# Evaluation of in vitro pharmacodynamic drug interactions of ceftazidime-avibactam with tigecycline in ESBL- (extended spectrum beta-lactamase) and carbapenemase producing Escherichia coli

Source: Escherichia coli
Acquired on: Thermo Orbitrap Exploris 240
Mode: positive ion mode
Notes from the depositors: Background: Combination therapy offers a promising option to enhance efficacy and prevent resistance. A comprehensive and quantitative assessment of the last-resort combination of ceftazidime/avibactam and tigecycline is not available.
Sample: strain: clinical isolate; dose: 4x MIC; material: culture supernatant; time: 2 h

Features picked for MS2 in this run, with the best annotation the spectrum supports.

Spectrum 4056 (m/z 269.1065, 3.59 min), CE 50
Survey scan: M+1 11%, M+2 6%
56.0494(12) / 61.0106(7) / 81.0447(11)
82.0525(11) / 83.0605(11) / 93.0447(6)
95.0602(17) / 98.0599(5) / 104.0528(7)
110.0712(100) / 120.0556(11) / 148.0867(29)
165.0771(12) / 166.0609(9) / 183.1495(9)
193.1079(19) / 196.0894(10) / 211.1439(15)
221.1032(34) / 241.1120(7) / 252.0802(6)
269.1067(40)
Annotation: Likely formula C11H16N4O2S ([M+H]+, ion C11H17N4O2S+). (p = 0.96).
Chance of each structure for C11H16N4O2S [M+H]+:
  CSCCC1NC(=O)C(Cc2cnc[nH]2)NC1=O (in silico) (0.17)
  other (0.83)
Peak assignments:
  56.0494: C3H6N+
  61.0106: C2H5S+
  81.0447: C4H5N2+
  83.0605: C4H7N2+
  93.0447: C5H5N2+
  95.0602: C5H7N2+
  98.0599: C5H8NO+
  104.0528: C4H10NS+
  110.0712: C5H8N3+
  120.0556: C6H6N3+
  148.0867: C8H10N3+
  165.0771: C7H9N4O+
  166.0609: C7H8N3O2+
  193.1079: C9H13N4O+ loss of C2H4OS
  196.0894: C9H14N3S+ loss of C2H3NO2
  221.1032: C10H13N4O2+ loss of CH4S
  241.1120: C10H17N4OS+ loss of CO
  252.0802: C11H14N3O2S+ loss of NH3
  269.1067: C11H17N4O2S+ (precursor)

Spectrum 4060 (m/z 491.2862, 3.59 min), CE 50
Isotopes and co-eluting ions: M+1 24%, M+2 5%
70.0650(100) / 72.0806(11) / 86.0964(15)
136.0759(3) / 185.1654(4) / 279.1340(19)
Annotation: Likely formula C25H38N4O6 ([M+H]+, ion C25H39N4O6+). Class: Polypeptides. (p = 1.00).
Chance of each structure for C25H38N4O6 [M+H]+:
  CC(C)CC(NC(=O)C(N)C(C)C)C(=O)N1CCCC1C(=O)NC(Cc1ccc(O)cc1)C(=O)O (in silico) (0.07)
  CCC(C)C(NC(=O)C(N)C(C)C)C(=O)N1CCCC1C(=O)NC(Cc1ccc(O)cc1)C(=O)O (in silico) (0.05)
  other (0.88)
Peak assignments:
  70.0650: C4H8N+
  72.0806: C4H10N+
  86.0964: C5H12N+
  279.1340: C14H19N2O4+

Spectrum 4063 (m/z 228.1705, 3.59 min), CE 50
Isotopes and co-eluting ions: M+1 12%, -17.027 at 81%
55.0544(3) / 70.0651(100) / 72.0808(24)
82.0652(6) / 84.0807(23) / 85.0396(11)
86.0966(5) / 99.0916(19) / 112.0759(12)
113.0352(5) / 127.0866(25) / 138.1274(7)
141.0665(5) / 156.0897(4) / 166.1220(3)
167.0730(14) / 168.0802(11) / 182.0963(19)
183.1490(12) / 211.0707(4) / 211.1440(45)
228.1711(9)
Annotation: Composition C11H22N3O2+; not identified further. (p = 0.99).
Chance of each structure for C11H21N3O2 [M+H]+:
  CC(C)CC1NC(=O)C(CCCN)NC1=O (in silico) (0.07)
  3-(4-aminobutyl)-6-propan-2-ylpiperazine-2,5-dione, CC(C)C1NC(=O)C(CCCCN)NC1=O (in silico) (0.04)
  other (0.89)
Peak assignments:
  70.0651: C4H8N+
  72.0808: C4H10N+
  82.0652: C5H8N+
  84.0807: C5H10N+
  85.0396: C3H5N2O+
  86.0966: C5H12N+
  99.0916: C5H11N2+
  112.0759: C6H10NO+
  113.0352: C4H5N2O2+
  127.0866: C6H11N2O+
  138.1274: C9H16N+ loss of C2H6N2O2
  141.0665: C6H9N2O2+ loss of C5H13N
  183.1490: C10H19N2O+ loss of CH3NO
  211.1440: C11H19N2O2+ loss of NH3
  228.1711: C11H22N3O2+ (precursor)

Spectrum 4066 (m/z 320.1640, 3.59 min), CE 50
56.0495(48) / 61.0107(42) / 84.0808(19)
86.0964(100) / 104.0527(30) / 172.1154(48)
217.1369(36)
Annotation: Likely formula C13H25N3O4S ([M+H]+, ion C13H26N3O4S+). (p = 0.98).
Chance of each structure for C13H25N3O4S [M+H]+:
  Met-Ile-Gly, CCC(C)C(NC(=O)C(N)CCSC)C(=O)NCC(=O)O (0.35)
  Met-Leu-Gly, CSCCC(N)C(=O)NC(CC(C)C)C(=O)NCC(=O)O (0.08)
  other (0.57)
Peak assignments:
  56.0495: C3H6N+
  61.0107: C2H5S+
  84.0808: C5H10N+
  86.0964: C5H12N+
  104.0527: C4H10NS+
  172.1154: C9H18NS+
  217.1369: C10H21N2OS+

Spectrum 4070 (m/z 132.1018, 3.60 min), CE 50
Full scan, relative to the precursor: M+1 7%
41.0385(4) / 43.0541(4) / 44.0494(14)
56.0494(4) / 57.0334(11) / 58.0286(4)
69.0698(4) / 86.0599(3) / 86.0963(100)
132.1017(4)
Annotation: Tentative: Leucine (C6H13NO2, [M+H]+), CC(C)CC(N)C(=O)O, or a close isomer. Ambiguous: Norleucine (CCCCC(N)C(=O)O) fits too.
Peak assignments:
  41.0385: C3H5+ loss of C3H9NO2
  43.0541: C3H7+ loss of C3H7NO2
  44.0494: C2H6N+ loss of C4H8O2
  69.0698: C5H9+ loss of CH5NO2
  86.0963: C5H12N+ loss of CH2O2
  132.1017: C6H14NO2+ (precursor)

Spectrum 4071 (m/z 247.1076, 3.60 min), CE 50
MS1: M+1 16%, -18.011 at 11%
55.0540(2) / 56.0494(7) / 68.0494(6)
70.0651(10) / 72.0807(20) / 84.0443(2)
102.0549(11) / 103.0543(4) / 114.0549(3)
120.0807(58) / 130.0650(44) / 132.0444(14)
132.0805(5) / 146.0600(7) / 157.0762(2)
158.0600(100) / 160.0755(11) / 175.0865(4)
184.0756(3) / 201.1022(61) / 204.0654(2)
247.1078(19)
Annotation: Likely formula C13H14N2O3 ([M+H]+, ion C13H15N2O3+). (p = 0.73).
Chance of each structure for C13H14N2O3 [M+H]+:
  CC1NC(C(=O)O)CC12C(=O)Nc1ccccc12 (in silico) (0.15)
  other (0.85)
Peak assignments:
  56.0494: C3H6N+
  68.0494: C4H6N+
  70.0651: C4H8N+
  72.0807: C4H10N+
  102.0549: C4H8NO2+
  120.0807: C8H10N+
  130.0650: C9H8N+
  132.0444: C8H6NO+
  132.0805: C9H10N+
  146.0600: C9H8NO+
  158.0600: C10H8NO+ loss of C3H7NO2
  160.0755: C10H10NO+ loss of C3H5NO2
  175.0865: C10H11N2O+ loss of C3H4O2
  201.1022: C12H13N2O+ loss of CH2O2
  247.1078: C13H15N2O3+ (precursor)

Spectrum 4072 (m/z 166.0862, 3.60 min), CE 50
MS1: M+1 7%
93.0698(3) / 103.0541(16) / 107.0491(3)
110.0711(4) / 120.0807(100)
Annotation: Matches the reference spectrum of Phenylalanine. Formula C9H11NO2, ion [M+H]+, structure C(c1ccccc1)C(N)C(=O)O. Regioisomers cannot be ruled out by MS2.
Peak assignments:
  93.0698: C7H9+ loss of C2H3NO2
  103.0541: C8H7+ loss of CH5NO2
  107.0491: C7H7O+ loss of C2H5NO
  120.0807: C8H10N+ loss of CH2O2

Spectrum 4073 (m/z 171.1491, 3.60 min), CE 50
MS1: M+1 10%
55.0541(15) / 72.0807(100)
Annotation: Composition C9H19N2O+; not identified further. Class: Carboxylic acids and derivatives. (p = 1.00).
Chance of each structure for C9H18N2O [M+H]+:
  CC(C)C(N)C(=O)N1CCCC1 (0.10)
  other (0.90)
Peak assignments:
  55.0541: C4H7+
  72.0807: C4H10N+ loss of C5H9NO

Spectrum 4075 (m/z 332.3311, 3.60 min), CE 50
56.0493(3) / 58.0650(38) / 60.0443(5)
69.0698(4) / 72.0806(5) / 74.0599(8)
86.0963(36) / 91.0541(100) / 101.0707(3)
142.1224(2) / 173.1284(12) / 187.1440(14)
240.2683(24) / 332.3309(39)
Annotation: Benzyl-dimethyl-tetradecylammonium, CCCCCCCCCCCCCC[N+](C)(C)Cc1ccccc1 or a close isomer (C23H42N, [M]+). Class: Benzene and substituted derivatives. (p = 0.91).
Chance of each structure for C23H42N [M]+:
  Benzyl-dimethyl-tetradecylammonium, CCCCCCCCCCCCCC[N+](C)(C)Cc1ccccc1 (0.91)
  other (0.09)
Peak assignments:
  58.0650: C3H8N+
  69.0698: C5H9+
  72.0806: C4H10N+
  86.0963: C5H12N+
  91.0541: C7H7+
  240.2683: C16H34N+ loss of C7H8
  332.3309: C23H42N+ (precursor)

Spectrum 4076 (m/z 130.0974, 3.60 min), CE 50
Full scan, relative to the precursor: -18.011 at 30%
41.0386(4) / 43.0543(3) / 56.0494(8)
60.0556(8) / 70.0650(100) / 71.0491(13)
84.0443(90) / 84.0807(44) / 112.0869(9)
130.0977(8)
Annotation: Composition C5H12N3O+; not identified further. (p = 0.98).
Chance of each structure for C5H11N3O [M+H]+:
  4-guanidinobutanal, N=C(N)NCCCC=O (0.24)
  2-hydroxypyrrolidine-1-carboximidamide, N=C(N)N1CCCC1O (0.04)
  other (0.72)
Peak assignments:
  56.0494: C3H6N+ loss of C2H6N2O
  70.0650: C4H8N+ loss of CH4N2O
  71.0491: C4H7O+ loss of CH5N3
  84.0443: C4H6NO+ loss of CH6N2
  112.0869: C5H10N3+ loss of H2O
  130.0977: C5H12N3O+ (precursor)

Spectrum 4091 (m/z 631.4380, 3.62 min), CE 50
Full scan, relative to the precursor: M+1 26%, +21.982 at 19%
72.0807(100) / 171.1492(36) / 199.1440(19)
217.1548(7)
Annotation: Best ion formula, uncertain: C30H59N6O8+. (p = 0.88).
Chance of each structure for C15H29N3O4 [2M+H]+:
  CC(C)C(N)C(=O)NC(C(=O)NC(C(=O)O)C(C)C)C(C)C (0.30)
  other (0.70)
Peak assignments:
  72.0807: C4H10N+
  171.1492: C9H19N2O+
  199.1440: C10H19N2O2+
  217.1548: C10H21N2O3+

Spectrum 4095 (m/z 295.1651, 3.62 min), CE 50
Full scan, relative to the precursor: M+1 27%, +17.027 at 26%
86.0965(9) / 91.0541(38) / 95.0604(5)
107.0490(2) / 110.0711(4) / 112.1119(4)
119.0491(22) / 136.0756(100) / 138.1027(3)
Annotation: C15H22N2O4, [M+H]+: H-Tyr-Ile-OH or an isomer (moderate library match). CCC(C)C(NC(=O)C(N)Cc1ccc(O)cc1)C(=O)O The isomer H-Tyr-Leu-OH (CC(C)CC(NC(=O)C(N)Cc1ccc(O)cc1)C(=O)O) fits about as well.
Peak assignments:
  86.0965: C5H12N+
  91.0541: C7H7+
  119.0491: C8H7O+
  136.0756: C8H10NO+

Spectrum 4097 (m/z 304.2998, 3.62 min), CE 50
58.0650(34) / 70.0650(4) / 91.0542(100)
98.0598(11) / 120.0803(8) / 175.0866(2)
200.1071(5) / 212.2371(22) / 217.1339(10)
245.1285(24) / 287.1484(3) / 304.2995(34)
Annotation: Benzododecinium, CCCCCCCCCCCC[N+](C)(C)Cc1ccccc1 or a close isomer (C21H38N, [M]+). (p = 0.98).
Chance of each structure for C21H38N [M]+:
  Benzododecinium, CCCCCCCCCCCC[N+](C)(C)Cc1ccccc1 (0.98)
  other (0.02)
Peak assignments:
  58.0650: C3H8N+
  91.0542: C7H7+
  120.0803: C8H10N+
  212.2371: C14H30N+ loss of C7H8
  304.2995: C21H38N+ (precursor)

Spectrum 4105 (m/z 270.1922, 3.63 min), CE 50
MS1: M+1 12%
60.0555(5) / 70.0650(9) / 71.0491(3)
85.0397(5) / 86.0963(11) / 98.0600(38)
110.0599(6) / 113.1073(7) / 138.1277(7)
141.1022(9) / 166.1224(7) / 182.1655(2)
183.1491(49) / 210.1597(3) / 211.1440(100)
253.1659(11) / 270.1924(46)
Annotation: Composition C12H24N5O2+; not identified further. (p = 1.00).
Peak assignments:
  70.0650: C4H8N+
  85.0397: C3H5N2O+
  86.0963: C5H12N+
  98.0600: C5H8NO+
  110.0599: C6H8NO+
  113.1073: C6H13N2+
  138.1277: C9H16N+
  141.1022: C7H13N2O+
  166.1224: C10H16NO+
  183.1491: C10H19N2O+ loss of C2H5N3O
  211.1440: C11H19N2O2+ loss of CH5N3
  253.1659: C12H21N4O2+ loss of NH3
  270.1924: C12H24N5O2+ (precursor)

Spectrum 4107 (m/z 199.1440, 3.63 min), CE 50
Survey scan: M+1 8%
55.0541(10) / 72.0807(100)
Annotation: Composition C10H19N2O2+; not identified further. (p = 1.00).
Chance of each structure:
  Valylvaline, CC(C)C(N)C(=O)NC(C(=O)O)C(C)C as [M+H-H2O]+ (0.22)
  3,6-Diisopropylpiperazine-2,5-dione, CC(C)C1NC(=O)C(C(C)C)NC1=O as [M+H]+ (0.13)
  3-ethyl-3-methyl-6-propan-2-ylpiperazine-2,5-dione, CCC1(C)NC(=O)C(C(C)C)NC1=O as [M+H]+ (0.04)
  other (0.61)
Peak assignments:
  55.0541: C4H7+
  72.0807: C4H10N+

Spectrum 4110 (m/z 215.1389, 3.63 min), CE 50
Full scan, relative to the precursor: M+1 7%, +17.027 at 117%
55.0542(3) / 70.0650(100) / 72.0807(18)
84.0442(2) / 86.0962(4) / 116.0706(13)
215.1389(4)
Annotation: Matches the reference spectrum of H-Pro-Val-OH. Formula C10H18N2O3, ion [M+H]+, structure C(C)(C)C(NC(=O)C1CCCN1)C(=O)O.
Peak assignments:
  55.0542: C4H7+
  70.0650: C4H8N+ pyrrolinium (proline/pyrrolidine immonium)
  72.0807: C4H10N+ valine immonium
  84.0442: C4H6NO+
  86.0962: C5H12N+
  116.0706: C5H10NO2+ loss of C5H9NO
  215.1389: C10H19N2O3+ (precursor)

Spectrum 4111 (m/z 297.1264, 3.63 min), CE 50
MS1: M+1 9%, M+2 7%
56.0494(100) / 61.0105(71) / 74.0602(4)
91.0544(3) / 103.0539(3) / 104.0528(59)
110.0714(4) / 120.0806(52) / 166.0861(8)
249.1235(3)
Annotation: Formula C14H20N2O3S, ion [M+H]+. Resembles H-Met-Phe-OH (CSCCC(N)C(=O)NC(Cc1ccccc1)C(=O)O) but not peak for peak; possibly an isomer.
Peak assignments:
  56.0494: C3H6N+
  61.0105: C2H5S+
  74.0602: C3H8NO+
  91.0544: C7H7+
  104.0528: C4H10NS+
  120.0806: C8H10N+
  166.0861: C9H12NO2+
  249.1235: C13H17N2O3+ loss of CH4S

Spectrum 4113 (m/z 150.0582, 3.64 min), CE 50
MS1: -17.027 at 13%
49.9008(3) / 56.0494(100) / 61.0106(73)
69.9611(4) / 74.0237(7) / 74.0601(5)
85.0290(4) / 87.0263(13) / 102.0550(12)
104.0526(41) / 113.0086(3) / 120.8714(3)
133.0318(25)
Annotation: C5H11NO2S, seen as [M+H]+. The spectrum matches Methionine, CSCCC(N)C(=O)O (MSI level 2). No standard was run, so an isomer is possible.
Peak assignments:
  56.0494: C3H6N+ loss of C2H6O2S
  61.0106: C2H5S+ loss of C3H7NO2
  74.0237: C2H4NO2+ loss of C3H8S
  74.0601: C3H8NO+ loss of C2H4OS
  85.0290: C4H5O2+ loss of CH7NS
  87.0263: C4H7S+ loss of CH5NO2
  102.0550: C4H8NO2+ loss of CH4S
  104.0526: C4H10NS+ loss of CH2O2
  133.0318: C5H9O2S+ loss of NH3

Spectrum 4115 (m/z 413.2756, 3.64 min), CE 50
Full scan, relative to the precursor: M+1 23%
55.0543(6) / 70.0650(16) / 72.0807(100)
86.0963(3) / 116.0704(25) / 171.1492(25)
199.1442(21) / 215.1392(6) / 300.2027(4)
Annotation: Likely formula C20H36N4O5 ([M+H]+, ion C20H37N4O5+). (p = 1.00).
Chance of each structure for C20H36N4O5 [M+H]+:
  CC(C)C(N)C(=O)NC(C(=O)NC(C(=O)N1CCCC1C(=O)O)C(C)C)C(C)C (in silico) (0.21)
  other (0.79)
Peak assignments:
  55.0543: C4H7+
  70.0650: C4H8N+
  72.0807: C4H10N+
  116.0704: C5H10NO2+
  171.1492: C9H19N2O+
  199.1442: C10H19N2O2+
  215.1392: C10H19N2O3+

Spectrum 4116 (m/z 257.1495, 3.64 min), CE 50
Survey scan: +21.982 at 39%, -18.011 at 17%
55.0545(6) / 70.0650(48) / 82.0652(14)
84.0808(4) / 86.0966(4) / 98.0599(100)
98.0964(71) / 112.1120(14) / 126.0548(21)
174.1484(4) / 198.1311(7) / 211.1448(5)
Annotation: Composition C12H21N2O4+; not identified further. (p = 0.90).
Chance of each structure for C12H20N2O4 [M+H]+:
  CCC(C)C(NC(=O)C1CCCN1C=O)C(=O)O (in silico) (0.06)
  CC(C)CC(NC(=O)C1CCCN1C=O)C(=O)O (in silico) (0.04)
  other (0.90)
Peak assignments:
  55.0545: C4H7+
  70.0650: C4H8N+
  82.0652: C5H8N+
  84.0808: C5H10N+
  86.0966: C5H12N+
  98.0599: C5H8NO+
  98.0964: C6H12N+
  112.1120: C7H14N+
  126.0548: C6H8NO2+
  211.1448: C11H19N2O2+ loss of CH2O2
